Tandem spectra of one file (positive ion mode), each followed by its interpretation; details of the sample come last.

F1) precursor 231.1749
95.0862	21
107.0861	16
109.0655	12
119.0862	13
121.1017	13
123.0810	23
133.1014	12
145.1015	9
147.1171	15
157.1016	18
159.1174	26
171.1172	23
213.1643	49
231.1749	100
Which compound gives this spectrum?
Ion formula C16H23O+; adduct and structure open. Retention 820 s.
Fragment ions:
m/z 95.0862 C7H11+
m/z 107.0861 C8H11+
m/z 109.0655 C7H9O+
m/z 119.0862 C9H11+
m/z 121.1017 C9H13+
m/z 123.0810 C8H11O+
m/z 133.1014 C10H13+
m/z 145.1015 C11H13+
m/z 147.1171 C11H15+
m/z 157.1016 C12H13+
m/z 159.1174 C12H15+
m/z 171.1172 C13H15+
m/z 213.1643 C16H21+
m/z 231.1749 C16H23O+ precursor

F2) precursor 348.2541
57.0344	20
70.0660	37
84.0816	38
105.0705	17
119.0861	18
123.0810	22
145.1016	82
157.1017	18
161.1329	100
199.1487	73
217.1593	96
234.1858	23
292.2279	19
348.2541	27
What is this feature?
Ion formula C21H34NO3+; adduct and structure open. Retention 851 s.
Fragment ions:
m/z 57.0344 C3H5O+
m/z 70.0660 C4H8N+
m/z 84.0816 C5H10N+
m/z 105.0705 C8H9+
m/z 119.0861 C9H11+
m/z 123.0810 C8H11O+
m/z 145.1016 C11H13+
m/z 157.1017 C12H13+
m/z 161.1329 C12H17+
m/z 199.1487 C15H19+
m/z 217.1593 C15H21O+
m/z 234.1858 C15H24NO+
m/z 292.2279 C18H30NO2+
m/z 348.2541 C21H34NO3+ precursor

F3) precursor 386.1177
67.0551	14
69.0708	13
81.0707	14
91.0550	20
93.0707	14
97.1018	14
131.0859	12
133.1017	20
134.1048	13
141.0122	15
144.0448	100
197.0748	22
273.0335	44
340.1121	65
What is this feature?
C19H20N3O4S+; most likely C19H19N3O4S as [M+H]+. No structure assigned. Retention 848 s.
Structure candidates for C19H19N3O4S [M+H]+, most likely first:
CC(C)CC(NC(=O)c1csc(C(=O)c2c[nH]c3ccccc23)n1)C(=O)O (in silico) (8%)
CCC(C)C(NC(=O)c1csc(C(=O)c2c[nH]c3ccccc23)n1)C(=O)O (in silico) (4%)
not listed (88%)
Fragment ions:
m/z 67.0551 C5H7+
m/z 69.0708 C5H9+
m/z 81.0707 C6H9+
m/z 91.0550 C7H7+
m/z 93.0707 C7H9+
m/z 97.1018 C7H13+
m/z 131.0859 C10H11+
m/z 133.1017 C10H13+
m/z 141.0122 C5H5N2OS+
m/z 144.0448 C9H6NO+
m/z 197.0748 C9H13N2OS+
m/z 273.0335 C13H9N2O3S+
m/z 340.1121 C18H18N3O2S+

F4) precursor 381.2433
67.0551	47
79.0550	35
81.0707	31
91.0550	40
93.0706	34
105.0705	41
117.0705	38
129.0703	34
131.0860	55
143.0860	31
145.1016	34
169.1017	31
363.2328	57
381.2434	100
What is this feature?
Ion formula C25H33O3+; adduct and structure open. Retention 829 s.
Fragment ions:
m/z 67.0551 C5H7+
m/z 79.0550 C6H7+
m/z 81.0707 C6H9+
m/z 91.0550 C7H7+
m/z 93.0706 C7H9+
m/z 105.0705 C8H9+
m/z 117.0705 C9H9+
m/z 129.0703 C10H9+
m/z 131.0860 C10H11+
m/z 143.0860 C11H11+
m/z 145.1016 C11H13+
m/z 169.1017 C13H13+
m/z 363.2328 C25H31O2+
m/z 381.2434 C25H33O3+ precursor

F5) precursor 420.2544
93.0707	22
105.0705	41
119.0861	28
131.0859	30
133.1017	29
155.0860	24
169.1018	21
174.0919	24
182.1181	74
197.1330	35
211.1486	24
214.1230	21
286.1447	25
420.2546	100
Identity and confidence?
Ion formula C27H34NO3+; adduct and structure open. Retention 852 s.
Fragment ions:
m/z 93.0707 C7H9+
m/z 105.0705 C8H9+
m/z 119.0861 C9H11+
m/z 131.0859 C10H11+
m/z 133.1017 C10H13+
m/z 155.0860 C12H11+
m/z 169.1018 C13H13+
m/z 174.0919 C11H12NO+
m/z 182.1181 C10H16NO2+
m/z 197.1330 C15H17+
m/z 211.1486 C16H19+
m/z 214.1230 C14H16NO+
m/z 286.1447 C17H20NO3+
m/z 420.2546 C27H34NO3+ precursor

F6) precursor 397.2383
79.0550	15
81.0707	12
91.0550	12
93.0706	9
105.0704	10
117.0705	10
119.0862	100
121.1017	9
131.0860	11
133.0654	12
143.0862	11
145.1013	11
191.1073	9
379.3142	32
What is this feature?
Ion formula C25H33O4+; adduct and structure open. Retention 851 s.
Fragment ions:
m/z 79.0550 C6H7+
m/z 81.0707 C6H9+
m/z 91.0550 C7H7+
m/z 93.0706 C7H9+
m/z 105.0704 C8H9+
m/z 117.0705 C9H9+
m/z 119.0862 C9H11+
m/z 121.1017 C9H13+
m/z 131.0860 C10H11+
m/z 133.0654 C9H9O+
m/z 143.0862 C11H11+
m/z 145.1013 C11H13+
m/z 191.1073 C12H15O2+

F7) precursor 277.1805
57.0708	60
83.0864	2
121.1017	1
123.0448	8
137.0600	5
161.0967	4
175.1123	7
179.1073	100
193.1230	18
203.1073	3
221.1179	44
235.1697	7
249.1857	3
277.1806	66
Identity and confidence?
Ion formula C17H25O3+; adduct and structure open. Retention 851 s.
Fragment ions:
m/z 57.0708 C4H9+
m/z 123.0448 C7H7O2+
m/z 137.0600 C8H9O2+
m/z 161.0967 C11H13O+
m/z 175.1123 C12H15O+
m/z 179.1073 C11H15O2+
m/z 193.1230 C12H17O2+
m/z 221.1179 C13H17O3+
m/z 235.1697 C15H23O2+
m/z 277.1806 C17H25O3+ precursor

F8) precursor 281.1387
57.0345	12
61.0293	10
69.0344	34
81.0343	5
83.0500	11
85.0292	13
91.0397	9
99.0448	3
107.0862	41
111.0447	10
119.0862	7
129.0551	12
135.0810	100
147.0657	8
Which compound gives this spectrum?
Ion formula C15H21O5+; adduct and structure open. Retention 825 s.
Structure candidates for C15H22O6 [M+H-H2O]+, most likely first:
Cc1ccc(C2OC(CO)C(O)C(C(O)CO)O2)cc1C (27%)
Cc1ccc(C2OCC(O)C(C(O)C(O)CO)O2)cc1C (9%)
Cc1ccc(C2OCC(O)C(C(O)C(O)CO)O2)c(C)c1 (7%)
not listed (57%)
Fragment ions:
m/z 57.0345 C3H5O+
m/z 61.0293 C2H5O2+
m/z 69.0344 C4H5O+
m/z 81.0343 C5H5O+
m/z 83.0500 C5H7O+
m/z 85.0292 C4H5O2+
m/z 91.0397 C3H7O3+
m/z 107.0862 C8H11+
m/z 111.0447 C6H7O2+
m/z 119.0862 C9H11+
m/z 129.0551 C6H9O3+
m/z 135.0810 C9H11O+
m/z 147.0657 C6H11O4+

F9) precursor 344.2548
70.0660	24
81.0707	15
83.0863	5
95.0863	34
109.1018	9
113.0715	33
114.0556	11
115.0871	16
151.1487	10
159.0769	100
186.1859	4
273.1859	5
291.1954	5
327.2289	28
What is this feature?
C17H34N3O4+; most likely C17H33N3O4 as [M+H]+. No structure assigned. Retention 821 s.
Structure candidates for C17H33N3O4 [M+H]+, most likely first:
5-(carbamoylamino)-2-(undecanoylamino)pentanoic acid, CCCCCCCCCCC(=O)NC(CCCNC(N)=O)C(=O)O (in silico) (8%)
not listed (92%)
Fragment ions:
m/z 70.0660 C4H8N+
m/z 81.0707 C6H9+
m/z 83.0863 C6H11+
m/z 95.0863 C7H11+
m/z 109.1018 C8H13+
m/z 113.0715 C5H9N2O+
m/z 114.0556 C5H8NO2+
m/z 115.0871 C5H11N2O+
m/z 151.1487 C11H19+
m/z 159.0769 C6H11N2O3+
m/z 186.1859 C11H24NO+
m/z 327.2289 C17H31N2O4+

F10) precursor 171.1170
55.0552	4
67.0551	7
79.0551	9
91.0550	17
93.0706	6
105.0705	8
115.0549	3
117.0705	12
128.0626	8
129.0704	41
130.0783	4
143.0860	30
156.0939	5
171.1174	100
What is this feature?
Ion formula C13H15+; adduct and structure open. Retention 836 s.
Fragment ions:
m/z 55.0552 C4H7+
m/z 67.0551 C5H7+
m/z 79.0551 C6H7+
m/z 91.0550 C7H7+
m/z 93.0706 C7H9+
m/z 105.0705 C8H9+
m/z 115.0549 C9H7+
m/z 117.0705 C9H9+
m/z 128.0626 C10H8+•
m/z 129.0704 C10H9+
m/z 130.0783 C10H10+•
m/z 143.0860 C11H11+
m/z 156.0939 C12H12+•
m/z 171.1174 C13H15+ precursor

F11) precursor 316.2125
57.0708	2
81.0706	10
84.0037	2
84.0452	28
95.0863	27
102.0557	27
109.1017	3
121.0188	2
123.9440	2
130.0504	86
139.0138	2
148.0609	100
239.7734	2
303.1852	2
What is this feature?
Neutral formula C16H29NO5 ([M+H]+); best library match Glu-C11:0, SMILES CCCCCCCCCCC(=O)NC(CCC(=O)O)C(=O)O. The spectrum does not place double bonds or branches. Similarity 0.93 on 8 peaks. Retention 843 s.
Fragment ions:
m/z 57.0708 C4H9+
m/z 81.0706 C6H9+
m/z 84.0452 C4H6NO+
m/z 95.0863 C7H11+
m/z 102.0557 C4H8NO2+
m/z 109.1017 C8H13+
m/z 130.0504 C5H8NO3+
m/z 148.0609 C5H10NO4+

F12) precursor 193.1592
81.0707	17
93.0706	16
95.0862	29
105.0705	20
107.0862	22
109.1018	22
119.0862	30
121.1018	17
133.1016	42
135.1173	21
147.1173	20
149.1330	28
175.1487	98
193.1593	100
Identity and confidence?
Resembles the [M+H-2H2O]+ spectrum of 12-Hydroxy lauric acid (O=C(O)CCCCCCCCCCCO, m/z 181.1587); the precursor differs by +C. 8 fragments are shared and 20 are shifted. That gives C13H21O+. Retention 842 s.
Fragment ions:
m/z 81.0707 C6H9+
m/z 93.0706 C7H9+
m/z 95.0862 C7H11+
m/z 105.0705 C8H9+
m/z 107.0862 C8H11+
m/z 109.1018 C8H13+
m/z 119.0862 C9H11+
m/z 121.1018 C9H13+
m/z 133.1016 C10H13+
m/z 135.1173 C10H15+
m/z 147.1173 C11H15+
m/z 149.1330 C11H17+
m/z 175.1487 C13H19+
m/z 193.1593 C13H21O+ precursor

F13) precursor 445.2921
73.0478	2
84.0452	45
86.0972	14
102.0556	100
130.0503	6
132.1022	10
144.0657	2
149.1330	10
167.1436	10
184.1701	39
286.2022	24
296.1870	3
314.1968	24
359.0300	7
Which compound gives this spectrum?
C22H41N2O7+; most likely C22H40N2O7 as [M+H]+. No structure assigned. Retention 861 s.
Fragment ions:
m/z 84.0452 C4H6NO+
m/z 86.0972 C5H12N+
m/z 102.0556 C4H8NO2+
m/z 130.0503 C5H8NO3+
m/z 132.1022 C6H14NO2+
m/z 149.1330 C11H17+
m/z 167.1436 C11H19O+
m/z 184.1701 C11H22NO+
m/z 286.2022 C15H28NO4+
m/z 314.1968 C16H28NO5+

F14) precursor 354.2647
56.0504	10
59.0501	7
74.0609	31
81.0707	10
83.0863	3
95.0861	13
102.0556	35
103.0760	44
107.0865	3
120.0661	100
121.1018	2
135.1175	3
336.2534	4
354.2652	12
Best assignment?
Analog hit: FA 15:1 amide of threonine | [M+H]+ | delta +12.0000 | +C. 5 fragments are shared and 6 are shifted. Formula C20H35NO4, [M+H]+. The scaffold is a hypothesis. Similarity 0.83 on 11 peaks. Retention 859 s.
Fragment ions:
m/z 56.0504 C3H6N+
m/z 74.0609 C3H8NO+
m/z 81.0707 C6H9+
m/z 83.0863 C6H11+
m/z 95.0861 C7H11+
m/z 102.0556 C4H8NO2+
m/z 107.0865 C8H11+
m/z 120.0661 C4H10NO3+
m/z 121.1018 C9H13+
m/z 135.1175 C10H15+
m/z 354.2652 C20H36NO4+ precursor

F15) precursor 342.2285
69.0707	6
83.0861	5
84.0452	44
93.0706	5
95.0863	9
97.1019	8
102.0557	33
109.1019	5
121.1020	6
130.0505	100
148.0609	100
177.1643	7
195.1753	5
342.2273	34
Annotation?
Ion formula C18H32NO5+; adduct and structure open. Likely class: Carboxylic acids and derivatives. Retention 860 s.
Fragment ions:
m/z 69.0707 C5H9+
m/z 83.0861 C6H11+
m/z 84.0452 C4H6NO+
m/z 93.0706 C7H9+
m/z 95.0863 C7H11+
m/z 97.1019 C7H13+
m/z 102.0557 C4H8NO2+
m/z 109.1019 C8H13+
m/z 121.1020 C9H13+
m/z 130.0505 C5H8NO3+
m/z 148.0609 C5H10NO4+
m/z 177.1643 C13H21+
m/z 195.1753 C13H23O+
m/z 342.2273 C18H32NO5+ precursor

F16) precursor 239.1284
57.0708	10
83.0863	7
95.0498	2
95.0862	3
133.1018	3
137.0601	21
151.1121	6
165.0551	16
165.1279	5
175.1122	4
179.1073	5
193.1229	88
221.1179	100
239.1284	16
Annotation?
C13H19O4+; most likely C13H18O4 as [M+H]+. No structure assigned. Retention 846 s.
Fragment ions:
m/z 57.0708 C4H9+
m/z 83.0863 C6H11+
m/z 137.0601 C8H9O2+
m/z 151.1121 C10H15O+
m/z 165.0551 C9H9O3+
m/z 165.1279 C11H17O+
m/z 179.1073 C11H15O2+
m/z 193.1229 C12H17O2+
m/z 221.1179 C13H17O3+
m/z 239.1284 C13H19O4+ precursor

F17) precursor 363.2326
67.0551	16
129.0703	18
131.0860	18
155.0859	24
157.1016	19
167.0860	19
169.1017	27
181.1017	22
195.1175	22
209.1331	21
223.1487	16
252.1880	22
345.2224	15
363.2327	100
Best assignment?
Ion formula C25H31O2+; adduct and structure open. Retention 828 s.
Fragment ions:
m/z 67.0551 C5H7+
m/z 129.0703 C10H9+
m/z 131.0860 C10H11+
m/z 155.0859 C12H11+
m/z 157.1016 C12H13+
m/z 167.0860 C13H11+
m/z 169.1017 C13H13+
m/z 181.1017 C14H13+
m/z 195.1175 C15H15+
m/z 209.1331 C16H17+
m/z 223.1487 C17H19+
m/z 252.1880 C19H24+•
m/z 345.2224 C25H29O+
m/z 363.2327 C25H31O2+ precursor

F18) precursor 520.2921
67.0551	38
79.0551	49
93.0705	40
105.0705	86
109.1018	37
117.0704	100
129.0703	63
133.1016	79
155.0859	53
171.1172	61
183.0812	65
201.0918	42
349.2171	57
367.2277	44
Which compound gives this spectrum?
C28H42NO8+; most likely C28H38O8 as [M+NH4]+. No structure assigned. Retention 847 s.
Structure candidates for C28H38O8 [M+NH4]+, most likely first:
7-O-succinyl macrolactin A, CC1CCCC=CC=CC(O)CC(O)CC=CC=CC(OC(=O)CCC(=O)O)CC=CC=CC(=O)O1 (41%)
not listed (59%)
Fragment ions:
m/z 67.0551 C5H7+
m/z 79.0551 C6H7+
m/z 93.0705 C7H9+
m/z 105.0705 C8H9+
m/z 109.1018 C8H13+
m/z 117.0704 C9H9+
m/z 129.0703 C10H9+
m/z 133.1016 C10H13+
m/z 155.0859 C12H11+
m/z 171.1172 C13H15+
m/z 183.0812 C13H11O+
m/z 201.0918 C13H13O2+
m/z 367.2277 C24H31O3+

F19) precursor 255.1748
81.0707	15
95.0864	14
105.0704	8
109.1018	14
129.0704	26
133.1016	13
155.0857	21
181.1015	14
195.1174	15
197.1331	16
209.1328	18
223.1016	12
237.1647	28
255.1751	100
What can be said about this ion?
Ion formula C18H23O+; adduct and structure open. Retention 837 s.
Fragment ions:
m/z 81.0707 C6H9+
m/z 95.0864 C7H11+
m/z 105.0704 C8H9+
m/z 109.1018 C8H13+
m/z 129.0704 C10H9+
m/z 133.1016 C10H13+
m/z 155.0857 C12H11+
m/z 181.1015 C14H13+
m/z 195.1174 C15H15+
m/z 197.1331 C15H17+
m/z 209.1328 C16H17+
m/z 237.1647 C18H21+
m/z 255.1751 C18H23O+ precursor

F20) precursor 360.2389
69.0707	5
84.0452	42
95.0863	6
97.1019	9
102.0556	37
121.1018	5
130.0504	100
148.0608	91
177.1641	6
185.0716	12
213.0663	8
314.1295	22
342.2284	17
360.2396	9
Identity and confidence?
C18H34NO6+; most likely C18H33NO6 as [M+H]+. No structure assigned. Likely class: Carboxylic acids and derivatives. Retention 859 s.
Structure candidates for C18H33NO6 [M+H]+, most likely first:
3-hydroxytridecanoyl glutamic acid, CCCCCCCCCCC(O)CC(=O)NC(CCC(=O)O)C(=O)O (in silico) (12%)
not listed (88%)
Fragment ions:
m/z 69.0707 C5H9+
m/z 84.0452 C4H6NO+
m/z 95.0863 C7H11+
m/z 97.1019 C7H13+
m/z 102.0556 C4H8NO2+
m/z 121.1018 C9H13+
m/z 130.0504 C5H8NO3+
m/z 148.0608 C5H10NO4+
m/z 177.1641 C13H21+
m/z 342.2284 C18H32NO5+
m/z 360.2396 C18H34NO6+ precursor

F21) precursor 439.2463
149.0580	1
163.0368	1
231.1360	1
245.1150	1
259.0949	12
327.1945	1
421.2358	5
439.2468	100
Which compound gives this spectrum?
C25H36NaO5+; most likely C25H36O5 as [M+Na]+. No structure assigned. Retention 829 s.
Structure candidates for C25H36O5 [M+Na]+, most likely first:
Macrolactin M, CCC1CCCC=CC=CC(O)CC(O)CC=CC=CC(O)CC=CC=CC(=O)O1 (50%)
not listed (50%)
Fragment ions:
m/z 149.0580 C7H10NaO2+
m/z 163.0368 C7H8NaO3+
m/z 231.1360 C13H20NaO2+
m/z 245.1150 C13H18NaO3+
m/z 259.0949 C13H16NaO4+
m/z 327.1945 C19H28NaO3+
m/z 421.2358 C25H34NaO4+
m/z 439.2468 C25H36NaO5+ precursor

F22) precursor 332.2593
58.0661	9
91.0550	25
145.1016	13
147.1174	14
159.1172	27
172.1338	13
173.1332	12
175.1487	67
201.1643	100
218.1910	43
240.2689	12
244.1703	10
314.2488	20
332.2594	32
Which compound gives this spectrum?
Ion formula C21H34NO2+; adduct and structure open. Retention 858 s.
Fragment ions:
m/z 58.0661 C3H8N+
m/z 91.0550 C7H7+
m/z 145.1016 C11H13+
m/z 147.1174 C11H15+
m/z 159.1172 C12H15+
m/z 172.1338 C9H18NO2+
m/z 173.1332 C13H17+
m/z 175.1487 C13H19+
m/z 201.1643 C15H21+
m/z 218.1910 C15H24N+
m/z 244.1703 C16H22NO+
m/z 314.2488 C21H32NO+
m/z 332.2594 C21H34NO2+ precursor

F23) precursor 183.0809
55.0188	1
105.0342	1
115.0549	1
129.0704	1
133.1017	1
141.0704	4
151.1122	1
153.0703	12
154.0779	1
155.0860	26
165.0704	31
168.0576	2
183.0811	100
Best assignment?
Ion formula C13H11O+; adduct and structure open. Retention 834 s.
Fragment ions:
m/z 55.0188 C3H3O+
m/z 115.0549 C9H7+
m/z 141.0704 C11H9+
m/z 153.0703 C12H9+
m/z 155.0860 C12H11+
m/z 165.0704 C13H9+
m/z 183.0811 C13H11O+ precursor

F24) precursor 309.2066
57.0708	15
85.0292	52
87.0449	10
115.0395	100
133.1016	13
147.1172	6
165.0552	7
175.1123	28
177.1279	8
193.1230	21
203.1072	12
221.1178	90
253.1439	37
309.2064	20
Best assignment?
Ion formula C18H29O4+; adduct and structure open. Retention 832 s.
Fragment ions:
m/z 57.0708 C4H9+
m/z 85.0292 C4H5O2+
m/z 87.0449 C4H7O2+
m/z 115.0395 C5H7O3+
m/z 133.1016 C10H13+
m/z 147.1172 C11H15+
m/z 165.0552 C9H9O3+
m/z 175.1123 C12H15O+
m/z 177.1279 C12H17O+
m/z 193.1230 C12H17O2+
m/z 221.1178 C13H17O3+
m/z 253.1439 C14H21O4+
m/z 309.2064 C18H29O4+ precursor

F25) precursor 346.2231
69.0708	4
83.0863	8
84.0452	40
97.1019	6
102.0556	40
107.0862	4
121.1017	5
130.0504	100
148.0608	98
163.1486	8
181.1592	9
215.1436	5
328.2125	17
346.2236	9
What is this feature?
C17H32NO6+; most likely C17H31NO6 as [M+H]+. No structure assigned. Retention 831 s.
Fragment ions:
m/z 83.0863 C6H11+
m/z 84.0452 C4H6NO+
m/z 97.1019 C7H13+
m/z 102.0556 C4H8NO2+
m/z 107.0862 C8H11+
m/z 121.1017 C9H13+
m/z 130.0504 C5H8NO3+
m/z 148.0608 C5H10NO4+
m/z 163.1486 C12H19+
m/z 181.1592 C12H21O+
m/z 215.1436 C15H19O+
m/z 328.2125 C17H30NO5+
m/z 346.2236 C17H32NO6+ precursor

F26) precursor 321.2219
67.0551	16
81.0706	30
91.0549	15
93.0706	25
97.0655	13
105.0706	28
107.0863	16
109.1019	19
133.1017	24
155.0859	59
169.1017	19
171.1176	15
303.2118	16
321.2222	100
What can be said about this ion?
Best ion formula, uncertain: C23H29O+. Retention 838 s.
Fragment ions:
m/z 67.0551 C5H7+
m/z 81.0706 C6H9+
m/z 91.0549 C7H7+
m/z 93.0706 C7H9+
m/z 97.0655 C6H9O+
m/z 105.0706 C8H9+
m/z 107.0863 C8H11+
m/z 109.1019 C8H13+
m/z 133.1017 C10H13+
m/z 155.0859 C12H11+
m/z 169.1017 C13H13+
m/z 171.1176 C13H15+
m/z 303.2118 C23H27+
m/z 321.2222 C23H29O+ precursor

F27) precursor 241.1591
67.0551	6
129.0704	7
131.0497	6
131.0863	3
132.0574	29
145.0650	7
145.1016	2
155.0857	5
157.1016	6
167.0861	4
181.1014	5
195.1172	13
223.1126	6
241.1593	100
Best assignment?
Best ion formula, uncertain: C17H21O+. Retention 834 s.
Fragment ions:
m/z 67.0551 C5H7+
m/z 129.0704 C10H9+
m/z 131.0497 C9H7O+
m/z 131.0863 C10H11+
m/z 132.0574 C9H8O+•
m/z 145.0650 C10H9O+
m/z 145.1016 C11H13+
m/z 155.0857 C12H11+
m/z 157.1016 C12H13+
m/z 167.0861 C13H11+
m/z 181.1014 C14H13+
m/z 195.1172 C15H15+
m/z 241.1593 C17H21O+ precursor

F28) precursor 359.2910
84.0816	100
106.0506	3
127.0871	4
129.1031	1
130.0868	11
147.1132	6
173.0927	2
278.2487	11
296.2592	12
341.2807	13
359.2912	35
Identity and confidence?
C19H39N2O4+; most likely C19H38N2O4 as [M+H]+. No structure assigned. Retention 841 s.
Structure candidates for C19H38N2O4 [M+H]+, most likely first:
CCCCCCCCCCC(O)CC(=O)NC(CCCCN)C(=O)O (in silico) (12%)
not listed (88%)
Fragment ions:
m/z 84.0816 C5H10N+
m/z 130.0868 C6H12NO2+
m/z 147.1132 C6H15N2O2+
m/z 278.2487 C18H32NO+
m/z 296.2592 C18H34NO2+
m/z 341.2807 C19H37N2O3+
m/z 359.2912 C19H39N2O4+ precursor

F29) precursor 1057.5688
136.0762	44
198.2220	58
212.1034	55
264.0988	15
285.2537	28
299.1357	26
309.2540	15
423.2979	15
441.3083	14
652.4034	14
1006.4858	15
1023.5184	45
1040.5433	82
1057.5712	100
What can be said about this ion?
C49H77N12O14+; most likely C49H76N12O14 as [M+H]+. No structure assigned. Retention 837 s.
Structure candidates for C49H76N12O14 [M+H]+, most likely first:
Iturin A-4, CC(C)CCCCCCCCCC1CC(O)=NC(CC(N)=O)C(O)=NC(Cc2ccc(O)cc2)C(O)=NC(CC(N)=O)C(O)=NC(CCC(N)=O)C(=O)N2CCCC2C(O)=NC(CC(N)=O)C(O)=NC(CO)C(O)=N1 (17%)
C-15 iturin A, CCC(C)CCCCCCCCC1CC(=O)NC(CC(N)=O)C(=O)NC(Cc2ccc(O)cc2)C(=O)NC(CC(N)=O)C(=O)NC(CCC(N)=O)C(=O)N2CCCC2C(=O)NC(CC(N)=O)C(=O)NC(CO)C(=O)N1 (4%)
not listed (79%)
Fragment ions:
m/z 136.0762 C8H10NO+
m/z 198.2220 C13H28N+
m/z 212.1034 C9H14N3O3+
m/z 264.0988 C12H14N3O4+
m/z 309.2540 C18H33N2O2+
m/z 1040.5433 C49H74N11O14+
m/z 1057.5712 C49H77N12O14+ precursor

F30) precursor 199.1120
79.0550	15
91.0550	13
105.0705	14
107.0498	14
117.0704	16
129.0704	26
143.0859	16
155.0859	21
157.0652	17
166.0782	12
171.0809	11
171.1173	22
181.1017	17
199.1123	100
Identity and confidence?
Ion formula C14H15O+; adduct and structure open. Retention 835 s.
Fragment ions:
m/z 79.0550 C6H7+
m/z 91.0550 C7H7+
m/z 105.0705 C8H9+
m/z 107.0498 C7H7O+
m/z 117.0704 C9H9+
m/z 129.0704 C10H9+
m/z 143.0859 C11H11+
m/z 155.0859 C12H11+
m/z 157.0652 C11H9O+
m/z 166.0782 C13H10+•
m/z 171.0809 C12H11O+
m/z 171.1173 C13H15+
m/z 181.1017 C14H13+
m/z 199.1123 C14H15O+ precursor

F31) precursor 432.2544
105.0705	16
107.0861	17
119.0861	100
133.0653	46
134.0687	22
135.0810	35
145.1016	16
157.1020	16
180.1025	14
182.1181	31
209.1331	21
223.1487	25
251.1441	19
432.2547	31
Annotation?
Best ion formula, uncertain: C28H34NO3+. Retention 833 s.
Fragment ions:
m/z 105.0705 C8H9+
m/z 107.0861 C8H11+
m/z 119.0861 C9H11+
m/z 133.0653 C9H9O+
m/z 135.0810 C9H11O+
m/z 145.1016 C11H13+
m/z 157.1020 C12H13+
m/z 180.1025 C10H14NO2+
m/z 182.1181 C10H16NO2+
m/z 209.1331 C16H17+
m/z 223.1487 C17H19+
m/z 251.1441 C18H19O+
m/z 432.2547 C28H34NO3+ precursor

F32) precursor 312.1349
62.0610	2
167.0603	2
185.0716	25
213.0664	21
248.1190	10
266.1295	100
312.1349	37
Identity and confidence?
C17H18N3O3+; most likely C17H17N3O3 as [M+H]+. No structure assigned. Retention 833 s.
Structure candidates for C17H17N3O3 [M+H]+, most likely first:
CC(C)C(NC(=O)c1cc2c(cn1)[nH]c1ccccc12)C(=O)O (31%)
CC(C)C(NC(=O)c1nccc2c1[nH]c1ccccc12)C(=O)O (in silico) (9%)
not listed (60%)
Fragment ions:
m/z 185.0716 C11H9N2O+
m/z 213.0664 C12H9N2O2+
m/z 248.1190 C16H14N3+
m/z 266.1295 C16H16N3O+
m/z 312.1349 C17H18N3O3+ precursor

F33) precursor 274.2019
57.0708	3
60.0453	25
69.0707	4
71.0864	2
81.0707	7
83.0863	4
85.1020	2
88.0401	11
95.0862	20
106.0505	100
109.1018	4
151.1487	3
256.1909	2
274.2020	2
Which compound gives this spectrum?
Neutral formula C14H27NO4 ([M+H]+); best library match Ser-C11:0, SMILES CCCCCCCCCCC(=O)NC(CO)C(=O)O. Chain, branch and double-bond positions are not determined. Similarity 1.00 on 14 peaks. Retention 839 s.
Fragment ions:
m/z 57.0708 C4H9+
m/z 60.0453 C2H6NO+
m/z 69.0707 C5H9+
m/z 71.0864 C5H11+
m/z 81.0707 C6H9+
m/z 83.0863 C6H11+
m/z 85.1020 C6H13+
m/z 88.0401 C3H6NO2+
m/z 95.0862 C7H11+
m/z 106.0505 C3H8NO3+
m/z 109.1018 C8H13+
m/z 151.1487 C11H19+
m/z 256.1909 C14H26NO3+
m/z 274.2020 C14H28NO4+ precursor

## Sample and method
Organism or sample type: Bacillus amyloliquefaciens
Acquired on: Q Exactive
Preparation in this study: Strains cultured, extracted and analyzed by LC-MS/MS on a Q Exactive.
This injection: strain: GZYCT-4
Title: Tiny Earth JGI strains Batch 1
